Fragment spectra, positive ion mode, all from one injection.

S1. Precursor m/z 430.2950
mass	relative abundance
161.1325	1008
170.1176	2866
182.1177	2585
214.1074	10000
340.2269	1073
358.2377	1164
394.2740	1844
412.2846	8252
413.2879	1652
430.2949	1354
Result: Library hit: CC1CC(C)CC2C=CC(C3(C)OC3C)C(C(=O)c3c(O)c(C(C)CC)n(C)c3O)C12; C26H39NO4; [M+H]+. Eluted at 526 s.
Peak assignments: 161.1325: C12H17+; 170.1176: C9H16NO2+ from *c1c(O)c(C(C)CC)n(C)c1O; 182.1177: C10H16NO2+; 214.1074: C10H16NO4+; 340.2269: C22H30NO2+ loss of C4H10O2; 358.2377: C22H32NO3+ from *C1C=CC2CC(C)CC(C)C2C1C(=O)c1c(O)c(C(C)CC)n(C)c1O; 394.2740: C26H36NO2+ loss of 2 H2O; 412.2846: C26H38NO3+ loss of H2O; 430.2949: C26H40NO4+ (precursor)

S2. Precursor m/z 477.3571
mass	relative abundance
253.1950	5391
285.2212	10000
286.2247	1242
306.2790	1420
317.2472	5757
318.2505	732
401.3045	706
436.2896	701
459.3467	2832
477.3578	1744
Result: The ion is C29H49O5+. Eluted at 508 s.
Peak assignments: 253.1950: C19H25+; 285.2212: C20H29O+; 317.2472: C21H33O2+; 401.3045: C26H41O3+ loss of C3H8O2; 459.3467: C29H47O4+ loss of H2O; 477.3578: C29H49O5+ (precursor)

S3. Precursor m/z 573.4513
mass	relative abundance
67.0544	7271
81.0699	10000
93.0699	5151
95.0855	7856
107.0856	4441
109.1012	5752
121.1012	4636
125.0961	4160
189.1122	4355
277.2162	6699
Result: Ion formula probably C36H61O5+. Eluted at 517 s.
Peak assignments: 67.0544: C5H7+; 81.0699: C6H9+; 93.0699: C7H9+; 95.0855: C7H11+; 107.0856: C8H11+; 109.1012: C8H13+; 125.0961: C8H13O+; 189.1122: C9H17O4+; 277.2162: C18H29O2+

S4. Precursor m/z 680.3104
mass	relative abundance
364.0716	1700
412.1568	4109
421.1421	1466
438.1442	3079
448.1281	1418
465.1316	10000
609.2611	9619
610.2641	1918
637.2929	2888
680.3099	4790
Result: No confident match or formula. Eluted at 507 s.

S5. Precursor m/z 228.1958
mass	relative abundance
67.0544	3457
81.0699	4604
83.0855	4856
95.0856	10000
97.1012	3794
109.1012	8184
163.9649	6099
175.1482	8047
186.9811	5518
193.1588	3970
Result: The ion is C13H26NO2+. Eluted at 516 s.
Peak assignments: 67.0544: C5H7+; 81.0699: C6H9+; 83.0855: C6H11+; 95.0856: C7H11+; 97.1012: C7H13+; 109.1012: C8H13+; 175.1482: C13H19+ loss of 2 H2O + NH3; 193.1588: C13H21O+ loss of H2O + NH3

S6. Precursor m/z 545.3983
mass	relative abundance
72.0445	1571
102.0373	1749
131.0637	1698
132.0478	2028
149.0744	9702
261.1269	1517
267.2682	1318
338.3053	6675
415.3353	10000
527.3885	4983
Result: Likely formula C29H56N2O5S ([M+H]+, ion C29H57N2O5S+). Class: Fatty Acyls. Eluted at 523 s.
Peak assignments: 72.0445: C3H6NO+; 102.0373: C4H8NS+; 131.0637: C5H11N2S+; 132.0478: C5H10NOS+; 149.0744: C5H13N2OS+; 267.2682: C18H35O+; 338.3053: C21H40NO2+; 415.3353: C23H47N2O2S+; 527.3885: C29H55N2O4S+ loss of H2O
Chance of each structure for C29H56N2O5S [M+H]+: 0.21 CCCCCCCCCCCCCCCCCC(=O)SCCNC(=O)CCNC(=O)C(O)C(C)(C)CO (in silico); 0.79 not listed

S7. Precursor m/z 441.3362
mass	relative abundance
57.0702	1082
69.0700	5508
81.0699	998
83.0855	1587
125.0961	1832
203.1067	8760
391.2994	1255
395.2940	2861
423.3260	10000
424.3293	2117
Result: The ion is C29H45O3+. Eluted at 521 s.
Peak assignments: 57.0702: C4H9+; 69.0700: C5H9+; 81.0699: C6H9+; 83.0855: C6H11+; 125.0961: C8H13O+; 203.1067: C13H15O2+; 391.2994: C28H39O+ loss of CH6O2; 395.2940: C27H39O2+ loss of C2H6O; 423.3260: C29H43O2+ loss of H2O

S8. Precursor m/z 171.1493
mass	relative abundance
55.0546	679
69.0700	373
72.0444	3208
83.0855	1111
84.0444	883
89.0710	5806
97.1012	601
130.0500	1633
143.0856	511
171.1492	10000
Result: Likely formula C9H18N2O ([M+H]+, ion C9H19N2O+). Eluted at 529 s.
Peak assignments: 55.0546: C4H7+; 69.0700: C5H9+; 72.0444: C3H6NO+ loss of C6H13N; 83.0855: C6H11+ loss of C3H8N2O; 84.0444: C4H6NO+ loss of C5H13N; 89.0710: C3H9N2O+ loss of C6H10; 97.1012: C7H13+ loss of C2H6N2O; 171.1492: C9H19N2O+ (precursor)
Chance of each structure for C9H18N2O [M+H]+: 0.14 3-Cyclohexyl-1,1-dimethylurea, CN(C)C(=O)NC1CCCCC1; 0.86 not listed

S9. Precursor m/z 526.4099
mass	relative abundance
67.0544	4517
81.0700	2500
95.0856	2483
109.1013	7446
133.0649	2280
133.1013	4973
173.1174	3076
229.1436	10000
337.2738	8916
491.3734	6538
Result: The ion is C30H56NO6+. Class: Glycerolipids. Eluted at 527 s.
Peak assignments: 67.0544: C5H7+; 81.0700: C6H9+; 95.0856: C7H11+; 109.1013: C8H13+; 133.0649: C9H9O+; 173.1174: C9H17O3+; 229.1436: C12H21O4+; 337.2738: C21H37O3+; 491.3734: C30H51O5+ loss of H2O + NH3

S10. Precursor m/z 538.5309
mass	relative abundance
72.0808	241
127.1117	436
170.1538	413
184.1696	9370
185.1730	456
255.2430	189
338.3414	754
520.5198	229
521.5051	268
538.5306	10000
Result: Likely formula C33H67N3O2 ([M+H]+, ion C33H68N3O2+). Class: Fatty Acyls. Eluted at 507 s.
Peak assignments: 127.1117: C8H15O+; 170.1538: C10H20NO+; 184.1696: C11H22NO+; 338.3414: C22H44NO+; 538.5306: C33H68N3O2+ (precursor)
Chance of each structure for C33H67N3O2 [M+H]+: 0.18 CCCCCCCCCCCCCCCCCC(=O)NCCCCNCCCNC(=O)CCCCCCC (in silico); 0.82 not listed

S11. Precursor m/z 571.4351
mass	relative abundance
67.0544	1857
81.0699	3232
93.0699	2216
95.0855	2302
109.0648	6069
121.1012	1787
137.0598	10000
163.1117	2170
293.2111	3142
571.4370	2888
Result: The ion is C36H59O5+. Eluted at 521 s.
Peak assignments: 67.0544: C5H7+; 81.0699: C6H9+; 93.0699: C7H9+; 95.0855: C7H11+; 109.0648: C7H9O+; 137.0598: C8H9O2+; 163.1117: C11H15O+; 293.2111: C18H29O3+; 571.4370: C36H59O5+ (precursor)

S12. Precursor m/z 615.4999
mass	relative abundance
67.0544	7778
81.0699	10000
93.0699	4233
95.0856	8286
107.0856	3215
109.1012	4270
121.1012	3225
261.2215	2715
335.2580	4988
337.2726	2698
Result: Likely formula C39H66O5 ([M+H]+, ion C39H67O5+). Eluted at 515 s.
Peak assignments: 67.0544: C5H7+; 81.0699: C6H9+; 93.0699: C7H9+; 95.0856: C7H11+; 107.0856: C8H11+; 109.1012: C8H13+; 261.2215: C18H29O+; 335.2580: C21H35O3+

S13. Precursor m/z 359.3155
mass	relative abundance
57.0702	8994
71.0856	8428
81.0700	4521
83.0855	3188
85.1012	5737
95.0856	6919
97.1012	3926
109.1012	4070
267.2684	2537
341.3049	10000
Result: Likely formula C21H42O4 ([M+H]+, ion C21H43O4+). Class: Glycerolipids. Eluted at 517 s.
Peak assignments: 57.0702: C4H9+; 71.0856: C5H11+; 81.0700: C6H9+; 83.0855: C6H11+; 85.1012: C6H13+; 95.0856: C7H11+; 97.1012: C7H13+; 109.1012: C8H13+; 267.2684: C18H35O+ loss of C3H8O3; 341.3049: C21H41O3+ loss of H2O

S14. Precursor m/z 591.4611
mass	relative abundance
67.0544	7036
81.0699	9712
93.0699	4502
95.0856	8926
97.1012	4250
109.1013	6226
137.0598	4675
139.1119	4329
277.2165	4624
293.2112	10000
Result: The ion is C36H63O6+. Eluted at 503 s.
Peak assignments: 67.0544: C5H7+; 81.0699: C6H9+; 93.0699: C7H9+; 95.0856: C7H11+; 97.1012: C7H13+; 109.1013: C8H13+; 137.0598: C8H9O2+; 139.1119: C9H15O+; 277.2165: C18H29O2+; 293.2112: C18H29O3+

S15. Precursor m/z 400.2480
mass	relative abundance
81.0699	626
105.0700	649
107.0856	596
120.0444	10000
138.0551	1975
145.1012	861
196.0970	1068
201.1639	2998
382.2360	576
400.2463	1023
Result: Likely formula C24H33NO4 ([M+H]+, ion C24H34NO4+). Eluted at 513 s.
Peak assignments: 81.0699: C6H9+; 105.0700: C8H9+; 107.0856: C8H11+; 120.0444: C7H6NO+; 138.0551: C7H8NO2+; 145.1012: C11H13+; 196.0970: C10H14NO3+; 201.1639: C15H21+; 400.2463: C24H34NO4+ (precursor)

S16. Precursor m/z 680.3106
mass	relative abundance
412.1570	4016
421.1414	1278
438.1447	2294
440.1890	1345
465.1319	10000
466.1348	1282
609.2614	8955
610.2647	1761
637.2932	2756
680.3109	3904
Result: No confident match or formula. Eluted at 529 s.

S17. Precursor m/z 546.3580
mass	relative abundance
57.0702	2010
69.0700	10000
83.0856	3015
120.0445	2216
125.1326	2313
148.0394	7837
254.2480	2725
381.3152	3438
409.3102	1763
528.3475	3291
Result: Level 4: C35H48NO4+. Eluted at 543 s.
Peak assignments: 57.0702: C4H9+; 69.0700: C5H9+; 83.0856: C6H11+; 120.0445: C7H6NO+; 125.1326: C9H17+; 148.0394: C8H6NO2+; 254.2480: C16H32NO+; 381.3152: C27H41O+; 409.3102: C28H41O2+; 528.3475: C35H46NO3+ loss of H2O

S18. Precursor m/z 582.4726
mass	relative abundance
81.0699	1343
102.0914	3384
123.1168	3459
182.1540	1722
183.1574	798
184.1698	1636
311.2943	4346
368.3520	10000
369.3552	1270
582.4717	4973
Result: The ion is C34H64NO6+. Eluted at 516 s.
Peak assignments: 81.0699: C6H9+; 102.0914: C5H12NO+; 123.1168: C9H15+; 182.1540: C11H20NO+; 184.1698: C11H22NO+; 311.2943: C20H39O2+; 368.3520: C23H46NO2+; 582.4717: C34H64NO6+ (precursor)

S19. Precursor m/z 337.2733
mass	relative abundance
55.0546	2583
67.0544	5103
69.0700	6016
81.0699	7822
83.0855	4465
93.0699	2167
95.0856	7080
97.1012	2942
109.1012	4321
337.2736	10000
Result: The ion is C21H37O3+. Eluted at 535 s.
Peak assignments: 55.0546: C4H7+; 67.0544: C5H7+; 69.0700: C5H9+; 81.0699: C6H9+; 83.0855: C6H11+; 93.0699: C7H9+; 95.0856: C7H11+; 97.1012: C7H13+; 109.1012: C8H13+; 337.2736: C21H37O3+ (precursor)

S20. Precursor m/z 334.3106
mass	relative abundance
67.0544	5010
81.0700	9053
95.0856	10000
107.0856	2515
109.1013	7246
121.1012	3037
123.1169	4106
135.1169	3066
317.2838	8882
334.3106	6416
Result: The ion is C22H40NO+. Class: Fatty Acyls. Eluted at 504 s.
Peak assignments: 67.0544: C5H7+; 81.0700: C6H9+; 95.0856: C7H11+; 107.0856: C8H11+; 109.1013: C8H13+; 123.1169: C9H15+; 317.2838: C22H37O+ loss of NH3; 334.3106: C22H40NO+ (precursor)

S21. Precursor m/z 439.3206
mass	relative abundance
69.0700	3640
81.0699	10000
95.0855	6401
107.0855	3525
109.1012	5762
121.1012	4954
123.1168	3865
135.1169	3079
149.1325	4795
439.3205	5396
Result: The ion is C29H43O3+. Class: Prenol lipids. Eluted at 525 s.
Peak assignments: 69.0700: C5H9+; 81.0699: C6H9+; 95.0855: C7H11+; 107.0855: C8H11+; 109.1012: C8H13+; 123.1168: C9H15+; 149.1325: C11H17+; 439.3205: C29H43O3+ (precursor)
Chance of each structure: 0.18 CC(C)=CCCC(C)=CCCC(C)=CCCC(C)(O)CCC12OC1(C)C(=O)C(C)=C(C)C2=O as [M+H-H2O]+; 0.07 CC(C)=CCCC(C)=CCCC(C)=CCCC(C)(O)CCC1=C(C)C(=O)C2(C)OC2(C)C1=O as [M+H-H2O]+; 0.07 CC(C)=CCCC(C)=CCCC(C)=CCCC1(C)CCc2c(C=O)c(O)c(C)c(C)c2O1 as [M+H]+; 0.68 not listed

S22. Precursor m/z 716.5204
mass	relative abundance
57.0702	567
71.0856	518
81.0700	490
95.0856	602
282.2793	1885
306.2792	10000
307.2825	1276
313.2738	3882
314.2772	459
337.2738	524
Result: The ion is C39H75NO8P+. Class: Glycerophospholipids. Eluted at 543 s.
Peak assignments: 57.0702: C4H9+; 71.0856: C5H11+; 81.0700: C6H9+; 95.0856: C7H11+; 282.2793: C18H36NO+; 306.2792: C20H36NO+; 313.2738: C19H37O3+; 337.2738: C21H37O3+

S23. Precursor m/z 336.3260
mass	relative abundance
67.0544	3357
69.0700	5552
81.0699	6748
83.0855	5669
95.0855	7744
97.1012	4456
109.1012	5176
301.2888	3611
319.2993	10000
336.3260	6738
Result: Likely formula C22H41NO ([M+H]+, ion C22H42NO+). Eluted at 526 s.
Peak assignments: 67.0544: C5H7+; 69.0700: C5H9+; 81.0699: C6H9+; 83.0855: C6H11+; 95.0855: C7H11+; 97.1012: C7H13+; 109.1012: C8H13+; 301.2888: C22H37+ loss of H2O + NH3; 319.2993: C22H39O+ loss of NH3; 336.3260: C22H42NO+ (precursor)

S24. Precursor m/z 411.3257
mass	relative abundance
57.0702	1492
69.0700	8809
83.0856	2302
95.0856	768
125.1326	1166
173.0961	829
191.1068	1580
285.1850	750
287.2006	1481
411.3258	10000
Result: Likely formula C28H42O2 ([M+H]+, ion C28H43O2+). Class: Steroids and steroid derivatives. Eluted at 535 s.
Peak assignments: 57.0702: C4H9+; 69.0700: C5H9+; 83.0856: C6H11+; 95.0856: C7H11+; 125.1326: C9H17+; 173.0961: C12H13O+; 191.1068: C12H15O2+; 285.1850: C19H25O2+; 287.2006: C19H27O2+; 411.3258: C28H43O2+ (precursor)
Chance of each structure for C28H42O2 [M+H]+: 0.08 cyathisterone, CC(C)C(C)C=CC(C)C1CCC2C3=CC(=O)C4CC(=O)CCC4(C)C3CCC21C; 0.04 CC(C)C(C)C=CC(C)C1CCC2C3=CC=C4CC(O)CCC4(C)C3C(=O)CC21C; 0.88 not listed

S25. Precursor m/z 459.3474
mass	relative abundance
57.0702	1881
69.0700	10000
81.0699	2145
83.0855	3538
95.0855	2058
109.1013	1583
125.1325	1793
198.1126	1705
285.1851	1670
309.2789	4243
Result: The ion is C29H47O4+. Eluted at 506 s.
Peak assignments: 57.0702: C4H9+; 69.0700: C5H9+; 81.0699: C6H9+; 83.0855: C6H11+; 95.0855: C7H11+; 109.1013: C8H13+; 125.1325: C9H17+; 285.1851: C19H25O2+; 309.2789: C20H37O2+

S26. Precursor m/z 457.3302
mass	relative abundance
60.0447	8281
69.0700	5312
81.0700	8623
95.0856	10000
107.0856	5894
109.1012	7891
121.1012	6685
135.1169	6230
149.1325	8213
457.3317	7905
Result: The ion is C29H45O4+. Eluted at 535 s.
Peak assignments: 69.0700: C5H9+; 81.0700: C6H9+; 95.0856: C7H11+; 107.0856: C8H11+; 109.1012: C8H13+; 149.1325: C11H17+; 457.3317: C29H45O4+ (precursor)

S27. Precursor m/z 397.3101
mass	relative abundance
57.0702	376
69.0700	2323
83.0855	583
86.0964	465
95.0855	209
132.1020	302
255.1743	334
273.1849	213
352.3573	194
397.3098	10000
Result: Formula only (level 4): ion C27H41O2+; adduct uncertain. Eluted at 514 s.
Peak assignments: 57.0702: C4H9+; 69.0700: C5H9+; 83.0855: C6H11+; 95.0855: C7H11+; 255.1743: C18H23O+; 273.1849: C18H25O2+; 397.3098: C27H41O2+ (precursor)

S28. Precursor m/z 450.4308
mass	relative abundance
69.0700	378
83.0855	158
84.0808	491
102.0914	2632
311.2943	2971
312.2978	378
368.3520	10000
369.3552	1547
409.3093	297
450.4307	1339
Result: The ion is C29H56NO2+. Eluted at 515 s.
Peak assignments: 84.0808: C5H10N+; 102.0914: C5H12NO+; 311.2943: C20H39O2+; 368.3520: C23H46NO2+ loss of C6H10; 450.4307: C29H56NO2+ (precursor)

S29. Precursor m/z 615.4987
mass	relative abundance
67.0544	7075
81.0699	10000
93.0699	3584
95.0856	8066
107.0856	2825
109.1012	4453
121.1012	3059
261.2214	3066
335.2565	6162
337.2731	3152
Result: The ion is C39H67O5+. Class: Glycerolipids. Eluted at 537 s.
Peak assignments: 67.0544: C5H7+; 81.0699: C6H9+; 93.0699: C7H9+; 95.0856: C7H11+; 107.0856: C8H11+; 109.1012: C8H13+; 261.2214: C18H29O+; 337.2731: C21H37O3+

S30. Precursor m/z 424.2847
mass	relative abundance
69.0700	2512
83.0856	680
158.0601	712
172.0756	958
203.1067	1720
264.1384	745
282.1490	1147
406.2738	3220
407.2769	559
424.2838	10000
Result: Likely formula C27H37NO3 ([M+H]+, ion C27H38NO3+). Eluted at 522 s.
Peak assignments: 69.0700: C5H9+; 83.0856: C6H11+; 158.0601: C10H8NO+; 172.0756: C11H10NO+; 203.1067: C13H15O2+; 264.1384: C18H18NO+; 282.1490: C18H20NO2+; 406.2738: C27H36NO2+ loss of H2O; 424.2838: C27H38NO3+ (precursor)

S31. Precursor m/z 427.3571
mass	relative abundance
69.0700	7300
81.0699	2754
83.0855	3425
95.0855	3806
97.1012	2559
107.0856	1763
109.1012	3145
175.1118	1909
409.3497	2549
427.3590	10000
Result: Likely formula C29H46O2 ([M+H]+, ion C29H47O2+). Class: Steroids and steroid derivatives. Eluted at 539 s.
Peak assignments: 69.0700: C5H9+; 81.0699: C6H9+; 83.0855: C6H11+; 95.0855: C7H11+; 97.1012: C7H13+; 107.0856: C8H11+; 109.1012: C8H13+; 175.1118: C12H15O+; 427.3590: C29H47O2+ (precursor)

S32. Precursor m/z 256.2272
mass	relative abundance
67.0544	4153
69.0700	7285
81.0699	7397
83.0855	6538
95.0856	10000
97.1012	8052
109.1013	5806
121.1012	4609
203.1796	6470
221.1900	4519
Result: The ion is C15H30NO2+. Eluted at 506 s.
Peak assignments: 67.0544: C5H7+; 69.0700: C5H9+; 81.0699: C6H9+; 83.0855: C6H11+; 95.0856: C7H11+; 97.1012: C7H13+; 109.1013: C8H13+; 203.1796: C15H23+ loss of 2 H2O + NH3; 221.1900: C15H25O+ loss of H2O + NH3

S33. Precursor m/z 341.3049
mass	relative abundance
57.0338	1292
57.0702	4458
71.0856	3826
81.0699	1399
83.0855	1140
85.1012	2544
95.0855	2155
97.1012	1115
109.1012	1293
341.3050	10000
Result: The ion is C21H41O3+. Eluted at 517 s.
Peak assignments: 57.0338: C3H5O+; 57.0702: C4H9+; 71.0856: C5H11+; 81.0699: C6H9+; 83.0855: C6H11+; 85.1012: C6H13+; 95.0855: C7H11+; 97.1012: C7H13+; 109.1012: C8H13+; 341.3050: C21H41O3+ (precursor)

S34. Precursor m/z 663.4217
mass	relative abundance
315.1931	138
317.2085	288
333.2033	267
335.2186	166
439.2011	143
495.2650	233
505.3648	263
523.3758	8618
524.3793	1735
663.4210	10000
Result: No confident match or formula. Eluted at 510 s.

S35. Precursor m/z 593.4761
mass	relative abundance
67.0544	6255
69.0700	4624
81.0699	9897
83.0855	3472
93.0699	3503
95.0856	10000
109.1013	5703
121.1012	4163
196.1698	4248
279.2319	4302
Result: The ion is C36H65O6+. Eluted at 524 s.
Peak assignments: 67.0544: C5H7+; 69.0700: C5H9+; 81.0699: C6H9+; 83.0855: C6H11+; 93.0699: C7H9+; 95.0856: C7H11+; 109.1013: C8H13+; 279.2319: C18H31O2+

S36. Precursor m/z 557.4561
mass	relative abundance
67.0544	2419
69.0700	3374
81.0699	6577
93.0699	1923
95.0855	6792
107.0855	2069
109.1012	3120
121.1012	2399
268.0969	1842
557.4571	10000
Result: The ion is C36H61O4+. Class: Fatty Acyls. Eluted at 529 s.
Peak assignments: 67.0544: C5H7+; 69.0700: C5H9+; 81.0699: C6H9+; 93.0699: C7H9+; 95.0855: C7H11+; 107.0855: C8H11+; 109.1012: C8H13+; 557.4571: C36H61O4+ (precursor)

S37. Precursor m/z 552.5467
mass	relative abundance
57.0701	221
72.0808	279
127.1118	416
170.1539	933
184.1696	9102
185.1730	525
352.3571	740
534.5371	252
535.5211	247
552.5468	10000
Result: Likely formula C34H69N3O2 ([M+H]+, ion C34H70N3O2+). Class: Fatty Acyls. Eluted at 530 s.
Peak assignments: 127.1118: C8H15O+; 170.1539: C10H20NO+; 184.1696: C11H22NO+; 352.3571: C23H46NO+; 552.5468: C34H70N3O2+ (precursor)

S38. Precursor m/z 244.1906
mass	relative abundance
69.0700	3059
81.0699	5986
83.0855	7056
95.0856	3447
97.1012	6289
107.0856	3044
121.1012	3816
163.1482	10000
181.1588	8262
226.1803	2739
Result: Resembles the [M+H]+ spectrum of Brassylic acid (O=C(O)CCCCCCCCCCCC(=O)O, m/z 245.1747); the precursor differs by +HN -O. (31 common, 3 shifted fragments) Ion C13H26NO3+, neutral C13H25NO3. Likely change: O replaced by NH (such as acid to amide). The scaffold is a hypothesis. Eluted at 512 s.
Peak assignments: 69.0700: C5H9+; 81.0699: C6H9+; 83.0855: C6H11+; 95.0856: C7H11+; 97.1012: C7H13+; 107.0856: C8H11+; 163.1482: C12H19+ loss of CH7NO3; 181.1588: C12H21O+ loss of CH5NO2; 226.1803: C13H24NO2+ loss of H2O

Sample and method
Sample origin: Alternaria
Acquired on: Q Exactive
Study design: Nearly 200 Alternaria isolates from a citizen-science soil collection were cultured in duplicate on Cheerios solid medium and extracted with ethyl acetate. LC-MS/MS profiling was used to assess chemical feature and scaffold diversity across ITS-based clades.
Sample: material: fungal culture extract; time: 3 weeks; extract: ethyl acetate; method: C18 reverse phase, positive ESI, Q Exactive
Title: Chemical and Genetic Fungal Diversity
Keywords: LCMS, ALTERNARIA
